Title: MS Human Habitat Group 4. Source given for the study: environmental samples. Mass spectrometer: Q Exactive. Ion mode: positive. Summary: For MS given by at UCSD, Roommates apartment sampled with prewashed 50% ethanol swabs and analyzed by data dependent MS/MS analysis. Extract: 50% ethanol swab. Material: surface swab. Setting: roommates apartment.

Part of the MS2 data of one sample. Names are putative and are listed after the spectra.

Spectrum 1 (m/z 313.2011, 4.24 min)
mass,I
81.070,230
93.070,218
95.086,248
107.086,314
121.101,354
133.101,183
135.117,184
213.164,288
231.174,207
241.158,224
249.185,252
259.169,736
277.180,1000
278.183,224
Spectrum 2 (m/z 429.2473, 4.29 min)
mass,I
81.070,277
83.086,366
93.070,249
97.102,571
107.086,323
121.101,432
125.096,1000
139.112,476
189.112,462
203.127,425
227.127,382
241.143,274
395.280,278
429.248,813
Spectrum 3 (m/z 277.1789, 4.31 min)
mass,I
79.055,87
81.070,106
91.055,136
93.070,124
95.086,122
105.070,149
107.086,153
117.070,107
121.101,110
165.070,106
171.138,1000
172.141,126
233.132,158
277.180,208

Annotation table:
1 (313.2011): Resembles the [M+H-H2O]+ spectrum of FA 18:2;O3 (m/z 311.2217); the precursor differs by +O -CH2. That gives C17H29O5+. The scaffold is a hypothesis.
Fragment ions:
- 81.070 = C6H9+
- 93.070 = C7H9+
- 95.086 = C7H11+
- 107.086 = C8H11+
- 121.101 = C9H13+
- 135.117 = C10H15+
- 231.174 = C16H23O+ (CH6O4 lost)
- 241.158 = C17H21O+ (H8O4 lost)
- 259.169 = C17H23O2+ (3 H2O lost)
- 277.180 = C17H25O3+ (2 H2O lost)
2 (429.2473): Ion formula C22H37O8+; adduct and structure open. Possibly formed in the source.
Fragment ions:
- 81.070 = C6H9+
- 83.086 = C6H11+
- 93.070 = C7H9+
- 97.102 = C7H13+
- 107.086 = C8H11+
- 121.101 = C9H13+
- 139.112 = C9H15O+
- 189.112 = C9H17O4+
- 203.127 = C10H19O4+
- 227.127 = C12H19O4+
- 241.143 = C13H21O4+
- 429.248 = precursor
3 (277.1789): Ion formula C17H25O3+; adduct and structure open. May be an in-source fragment of 1.
Fragment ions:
- 79.055 = C6H7+
- 81.070 = C6H9+
- 91.055 = C7H7+
- 93.070 = C7H9+
- 95.086 = C7H11+
- 105.070 = C8H9+
- 107.086 = C8H11+
- 117.070 = C9H9+
- 121.101 = C9H13+
- 171.138 = C10H19O2+
- 277.180 = precursor
